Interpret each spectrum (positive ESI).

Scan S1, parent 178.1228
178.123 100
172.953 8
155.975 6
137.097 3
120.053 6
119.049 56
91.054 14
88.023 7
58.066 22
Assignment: Composition C11H16NO+; not identified further. RT 205 s.
Annotated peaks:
  178.123 C11H16NO+ (precursor)
  137.097 C9H13O+ (loss of C2H3N)
  119.049 C8H7O+ (loss of C3H9N)
  91.054 C7H7+ (loss of C4H9NO)
  58.066 C3H8N+ (loss of C8H8O)
Ranked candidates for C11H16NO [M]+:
  (3-formylphenyl)methyl-trimethylazanium, C[N+](C)(C)Cc1cccc(C=O)c1 0.34
  (2-formylphenyl)methyl-trimethylazanium, C[N+](C)(C)Cc1ccccc1C=O 0.27
  trimethyl(phenacyl)azanium, C[N+](C)(C)CC(=O)c1ccccc1 0.16
  (4-formylphenyl)methyl-trimethylazanium, C[N+](C)(C)Cc1ccc(C=O)cc1 0.04
  not listed 0.19

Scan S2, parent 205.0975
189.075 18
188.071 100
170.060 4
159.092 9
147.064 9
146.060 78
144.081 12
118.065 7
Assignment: Tryptophan, C11H12N2O2, [M+H]+, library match (level 2). SMILES NC(Cc1c[nH]c2ccccc12)C(=O)O Alternative with the same formula: O=C(O)CNCc1c[nH]c2ccccc12. (Organoheterocyclic compounds > Indoles and derivatives). RT 74 s.
Annotated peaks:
  188.071 C11H10NO2+ (loss of NH3)
  170.060 C11H8NO+ (loss of H2O + NH3)
  159.092 C10H11N2+ (loss of CH2O2)
  146.060 C9H8NO+ (loss of C2H5NO)
  144.081 C10H10N+ (loss of CH3NO2)
  118.065 C8H8N+ (loss of C3H5NO2)

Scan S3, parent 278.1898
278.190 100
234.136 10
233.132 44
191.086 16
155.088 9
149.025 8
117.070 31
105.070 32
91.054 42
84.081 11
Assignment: Composition C20H24N+; not identified further. Class: Dibenzocycloheptenes. RT 237 s.
Annotated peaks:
  278.190 C20H24N+ (precursor)
  233.132 C18H17+ (loss of C2H7N)
  191.086 C15H11+ (loss of C5H13N)
  117.070 C9H9+ (loss of C11H15N)
  105.070 C8H9+ (loss of C12H15N)
  91.054 C7H7+ (loss of C13H17N)
  84.081 C5H10N+ (loss of C15H14)

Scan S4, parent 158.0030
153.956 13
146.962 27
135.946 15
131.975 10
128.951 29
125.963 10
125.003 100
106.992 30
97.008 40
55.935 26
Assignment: Unassigned. RT 192 s.

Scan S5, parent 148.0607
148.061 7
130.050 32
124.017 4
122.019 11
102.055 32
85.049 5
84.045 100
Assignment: Putatively glutamic acid (C5H9NO4, [M+H]+): NC(CCC(=O)O)C(=O)O. Class: Carboxylic acids and derivatives. RT 67 s.
Annotated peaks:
  148.061 C5H10NO4+ (precursor)
  130.050 C5H8NO3+ (loss of H2O)
  102.055 C4H8NO2+ (loss of CH2O2)
  84.045 C4H6NO+ (loss of CH2O2 + H2O)

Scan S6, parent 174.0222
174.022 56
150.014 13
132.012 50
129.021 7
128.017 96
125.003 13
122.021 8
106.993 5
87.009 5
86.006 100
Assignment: Ion C6H8NO3S+, likely [M+H]+ of C6H7NO3S; structure open. RT 76 s.
Annotated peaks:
  174.022 C6H8NO3S+ (precursor)
  132.012 C4H6NO2S+ (loss of C2H2O)
  128.017 C5H6NOS+ (loss of CH2O2)
  86.006 C3H4NS+ (loss of C3H4O3)
Ranked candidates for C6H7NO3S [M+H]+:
  CC(=O)C1=NC(C(=O)O)CS1 (in silico) 0.17
  7-oxo-4-thia-1-azabicyclo[3.2.0]heptane-2-carboxylic acid, O=C(O)C1CSC2CC(=O)N21 0.11
  7-oxo-4-thia-1-azabicyclo[3.2.0]heptane-3-carboxylic acid, O=C(O)C1CN2C(=O)CC2S1 0.04
  not listed 0.68

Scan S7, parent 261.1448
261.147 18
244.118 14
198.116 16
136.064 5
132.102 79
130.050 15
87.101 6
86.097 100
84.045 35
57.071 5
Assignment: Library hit: gamma-Glutamylleucine; C11H20N2O5; [M+H]+; N(=C(O)CCC(N)C(=O)O)C(CC(C)C)C(=O)O. Stereochemistry is not determined. (Organic acids and derivatives / Carboxylic acids and derivatives). RT 75 s.
Annotated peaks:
  261.147 C11H21N2O5+ (precursor)
  244.118 C11H18NO5+ (loss of NH3)
  132.102 C6H14NO2+ (loss of C5H7NO3)
  130.050 C5H8NO3+ (loss of C6H13NO2)
  86.097 C5H12N+ (loss of C6H9NO5)
  84.045 C4H6NO+ (loss of C7H15NO4)

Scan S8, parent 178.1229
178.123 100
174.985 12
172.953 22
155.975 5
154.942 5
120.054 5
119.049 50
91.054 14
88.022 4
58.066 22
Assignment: Composition C11H16NO+; not identified further. Class: Benzene and substituted derivatives. RT 105 s.
Annotated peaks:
  178.123 C11H16NO+ (precursor)
  119.049 C8H7O+ (loss of C3H9N)
  91.054 C7H7+ (loss of C4H9NO)
  58.066 C3H8N+ (loss of C8H8O)
Ranked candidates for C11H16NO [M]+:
  (2-formylphenyl)methyl-trimethylazanium, C[N+](C)(C)Cc1ccccc1C=O 0.28
  (3-formylphenyl)methyl-trimethylazanium, C[N+](C)(C)Cc1cccc(C=O)c1 0.22
  trimethyl(phenacyl)azanium, C[N+](C)(C)CC(=O)c1ccccc1 0.10
  not listed 0.40

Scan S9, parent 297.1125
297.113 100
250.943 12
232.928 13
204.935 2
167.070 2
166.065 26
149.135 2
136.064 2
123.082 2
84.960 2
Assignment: Unassigned. RT 201 s.

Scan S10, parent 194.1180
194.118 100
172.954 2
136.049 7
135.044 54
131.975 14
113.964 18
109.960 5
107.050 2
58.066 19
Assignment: Composition C11H16NO2+; not identified further. RT 235 s.
Annotated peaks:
  194.118 C11H16NO2+ (precursor)
  135.044 C8H7O2+ (loss of C3H9N)
  107.050 C7H7O+ (loss of C4H9NO)
  58.066 C3H8N+ (loss of C8H8O2)
Ranked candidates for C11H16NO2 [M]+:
  (4-carboxyphenyl)methyl-trimethylazanium, C[N+](C)(C)Cc1ccc(C(=O)O)cc1 0.22
  (3-carboxyphenyl)methyl-trimethylazanium, C[N+](C)(C)Cc1cccc(C(=O)O)c1 0.06
  not listed 0.72

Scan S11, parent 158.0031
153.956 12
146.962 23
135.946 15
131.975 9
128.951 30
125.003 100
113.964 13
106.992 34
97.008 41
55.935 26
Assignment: Not annotated. RT 129 s.

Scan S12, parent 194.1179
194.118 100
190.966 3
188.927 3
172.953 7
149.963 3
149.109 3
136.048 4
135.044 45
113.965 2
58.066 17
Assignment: Composition C11H16NO2+; not identified further. RT 129 s.
Annotated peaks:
  194.118 C11H16NO2+ (precursor)
  135.044 C8H7O2+ (loss of C3H9N)
  58.066 C3H8N+ (loss of C8H8O2)
Ranked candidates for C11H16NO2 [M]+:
  (4-carboxyphenyl)methyl-trimethylazanium, C[N+](C)(C)Cc1ccc(C(=O)O)cc1 0.15
  C[N+](C)(C)CC(=O)c1ccc(O)cc1 (in silico) 0.07
  not listed 0.78

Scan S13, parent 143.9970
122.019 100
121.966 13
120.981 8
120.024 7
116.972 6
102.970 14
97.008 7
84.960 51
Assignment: Not annotated. RT 83 s.

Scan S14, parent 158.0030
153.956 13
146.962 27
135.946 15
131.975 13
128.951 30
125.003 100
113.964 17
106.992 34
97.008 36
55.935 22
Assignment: Unknown. RT 97 s.

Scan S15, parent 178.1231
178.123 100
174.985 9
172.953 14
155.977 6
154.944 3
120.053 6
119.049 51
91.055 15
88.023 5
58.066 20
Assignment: Composition C11H16NO+; not identified further. Class: Benzene and substituted derivatives. RT 141 s.
Annotated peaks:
  178.123 C11H16NO+ (precursor)
  119.049 C8H7O+ (loss of C3H9N)
  91.055 C7H7+ (loss of C4H9NO)
  58.066 C3H8N+ (loss of C8H8O)
Ranked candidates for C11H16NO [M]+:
  (2-formylphenyl)methyl-trimethylazanium, C[N+](C)(C)Cc1ccccc1C=O 0.28
  (3-formylphenyl)methyl-trimethylazanium, C[N+](C)(C)Cc1cccc(C=O)c1 0.22
  trimethyl(phenacyl)azanium, C[N+](C)(C)CC(=O)c1ccccc1 0.10
  not listed 0.40

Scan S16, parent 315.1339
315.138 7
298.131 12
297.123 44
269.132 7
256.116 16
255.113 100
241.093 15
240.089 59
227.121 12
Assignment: Ion C17H19N2O4+, likely [M+H]+ of C17H18N2O4; structure open. RT 210 s.
Annotated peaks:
  298.131 C17H18N2O3+•
  297.123 C17H17N2O3+ (loss of H2O)
  255.113 C15H15N2O2+ (loss of C2H4O2)
  240.089 C14H12N2O2+•

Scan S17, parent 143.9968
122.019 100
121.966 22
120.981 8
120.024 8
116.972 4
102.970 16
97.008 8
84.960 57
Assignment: No confident match or formula. RT 96 s.

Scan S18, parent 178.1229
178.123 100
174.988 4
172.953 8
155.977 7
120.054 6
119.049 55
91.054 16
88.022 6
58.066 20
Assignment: Composition C11H16NO+; not identified further. RT 215 s.
Annotated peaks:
  178.123 C11H16NO+ (precursor)
  119.049 C8H7O+ (loss of C3H9N)
  91.054 C7H7+ (loss of C4H9NO)
  58.066 C3H8N+ (loss of C8H8O)
Ranked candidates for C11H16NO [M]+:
  (3-formylphenyl)methyl-trimethylazanium, C[N+](C)(C)Cc1cccc(C=O)c1 0.34
  (2-formylphenyl)methyl-trimethylazanium, C[N+](C)(C)Cc1ccccc1C=O 0.27
  trimethyl(phenacyl)azanium, C[N+](C)(C)CC(=O)c1ccccc1 0.16
  (4-formylphenyl)methyl-trimethylazanium, C[N+](C)(C)Cc1ccc(C=O)cc1 0.04
  not listed 0.19

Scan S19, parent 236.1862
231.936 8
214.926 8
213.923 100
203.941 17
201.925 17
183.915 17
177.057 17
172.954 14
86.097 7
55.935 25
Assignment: Unassigned. RT 98 s.

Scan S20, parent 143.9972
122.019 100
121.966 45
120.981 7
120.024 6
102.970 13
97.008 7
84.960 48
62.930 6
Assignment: Not annotated. RT 160 s.

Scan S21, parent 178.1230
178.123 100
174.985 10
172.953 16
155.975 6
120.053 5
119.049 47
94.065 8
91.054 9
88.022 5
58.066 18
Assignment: Composition C11H16NO+; not identified further. Class: Benzene and substituted derivatives. RT 115 s.
Annotated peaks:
  178.123 C11H16NO+ (precursor)
  119.049 C8H7O+ (loss of C3H9N)
  94.065 C6H8N+ (loss of C5H8O)
  91.054 C7H7+ (loss of C4H9NO)
  58.066 C3H8N+ (loss of C8H8O)
Ranked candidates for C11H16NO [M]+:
  (2-formylphenyl)methyl-trimethylazanium, C[N+](C)(C)Cc1ccccc1C=O 0.28
  (3-formylphenyl)methyl-trimethylazanium, C[N+](C)(C)Cc1cccc(C=O)c1 0.22
  trimethyl(phenacyl)azanium, C[N+](C)(C)CC(=O)c1ccccc1 0.10
  not listed 0.40

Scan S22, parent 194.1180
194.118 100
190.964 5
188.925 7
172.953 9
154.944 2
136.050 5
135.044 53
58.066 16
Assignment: Composition C11H16NO2+; not identified further. RT 87 s.
Annotated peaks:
  194.118 C11H16NO2+ (precursor)
  135.044 C8H7O2+ (loss of C3H9N)
  58.066 C3H8N+ (loss of C8H8O2)
Ranked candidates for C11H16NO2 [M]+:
  (4-carboxyphenyl)methyl-trimethylazanium, C[N+](C)(C)Cc1ccc(C(=O)O)cc1 0.15
  C[N+](C)(C)CC(=O)c1ccc(O)cc1 (in silico) 0.07
  not listed 0.78

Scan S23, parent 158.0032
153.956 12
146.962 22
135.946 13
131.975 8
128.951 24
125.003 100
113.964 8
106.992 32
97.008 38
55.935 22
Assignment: Unassigned. RT 144 s.

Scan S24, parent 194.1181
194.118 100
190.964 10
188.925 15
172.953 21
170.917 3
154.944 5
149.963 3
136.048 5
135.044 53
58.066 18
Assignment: Composition C11H16NO2+; not identified further. RT 67 s.
Annotated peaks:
  194.118 C11H16NO2+ (precursor)
  135.044 C8H7O2+ (loss of C3H9N)
  58.066 C3H8N+ (loss of C8H8O2)

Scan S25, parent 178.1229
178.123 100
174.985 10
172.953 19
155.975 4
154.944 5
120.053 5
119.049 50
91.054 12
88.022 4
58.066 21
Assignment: Composition C11H16NO+; not identified further. Class: Benzene and substituted derivatives. RT 94 s.
Annotated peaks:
  178.123 C11H16NO+ (precursor)
  119.049 C8H7O+ (loss of C3H9N)
  91.054 C7H7+ (loss of C4H9NO)
  58.066 C3H8N+ (loss of C8H8O)
Ranked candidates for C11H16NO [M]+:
  (2-formylphenyl)methyl-trimethylazanium, C[N+](C)(C)Cc1ccccc1C=O 0.28
  (3-formylphenyl)methyl-trimethylazanium, C[N+](C)(C)Cc1cccc(C=O)c1 0.22
  trimethyl(phenacyl)azanium, C[N+](C)(C)CC(=O)c1ccccc1 0.10
  not listed 0.40

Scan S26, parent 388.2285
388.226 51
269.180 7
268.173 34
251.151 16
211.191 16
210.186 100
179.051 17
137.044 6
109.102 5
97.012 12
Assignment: Unknown. RT 207 s.

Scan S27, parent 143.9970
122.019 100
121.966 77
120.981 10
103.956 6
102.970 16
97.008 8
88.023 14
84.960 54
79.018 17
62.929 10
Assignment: Not annotated. RT 216 s.

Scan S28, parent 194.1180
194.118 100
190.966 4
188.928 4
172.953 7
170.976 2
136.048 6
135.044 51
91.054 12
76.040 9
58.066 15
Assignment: Composition C11H16NO2+; not identified further. RT 119 s.
Annotated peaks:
  194.118 C11H16NO2+ (precursor)
  135.044 C8H7O2+ (loss of C3H9N)
  91.054 C7H7+ (loss of C4H9NO2)
  76.040 C2H6NO2+ (loss of C9H10)
  58.066 C3H8N+ (loss of C8H8O2)

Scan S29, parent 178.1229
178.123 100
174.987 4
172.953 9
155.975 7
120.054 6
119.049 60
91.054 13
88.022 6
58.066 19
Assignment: Composition C11H16NO+; not identified further. RT 193 s.
Annotated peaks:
  178.123 C11H16NO+ (precursor)
  119.049 C8H7O+ (loss of C3H9N)
  91.054 C7H7+ (loss of C4H9NO)
  58.066 C3H8N+ (loss of C8H8O)
Ranked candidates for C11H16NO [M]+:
  (3-formylphenyl)methyl-trimethylazanium, C[N+](C)(C)Cc1cccc(C=O)c1 0.34
  (2-formylphenyl)methyl-trimethylazanium, C[N+](C)(C)Cc1ccccc1C=O 0.27
  trimethyl(phenacyl)azanium, C[N+](C)(C)CC(=O)c1ccccc1 0.16
  (4-formylphenyl)methyl-trimethylazanium, C[N+](C)(C)Cc1ccc(C=O)cc1 0.04
  not listed 0.19

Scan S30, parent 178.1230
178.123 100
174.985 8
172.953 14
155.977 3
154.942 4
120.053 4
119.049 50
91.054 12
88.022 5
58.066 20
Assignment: Composition C11H16NO+; not identified further. Class: Benzene and substituted derivatives. RT 126 s.
Annotated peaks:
  178.123 C11H16NO+ (precursor)
  119.049 C8H7O+ (loss of C3H9N)
  91.054 C7H7+ (loss of C4H9NO)
  58.066 C3H8N+ (loss of C8H8O)
Ranked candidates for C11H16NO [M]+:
  (2-formylphenyl)methyl-trimethylazanium, C[N+](C)(C)Cc1ccccc1C=O 0.28
  (3-formylphenyl)methyl-trimethylazanium, C[N+](C)(C)Cc1cccc(C=O)c1 0.22
  trimethyl(phenacyl)azanium, C[N+](C)(C)CC(=O)c1ccccc1 0.10
  not listed 0.40

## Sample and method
Source: Mus musculus
Acquired on: Q-Exactive
Preparation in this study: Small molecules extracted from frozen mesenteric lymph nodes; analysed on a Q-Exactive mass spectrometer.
Run details: latitude and longitude as deposited: 32.84 N, 117.26 W; genotype: LDLR knockout; material: mesenteric lymph node; time: 8 weeks; medium: high-fat diet; treatment: room air control
Title: Mouse Mesenteric Lymph Node Metabolites
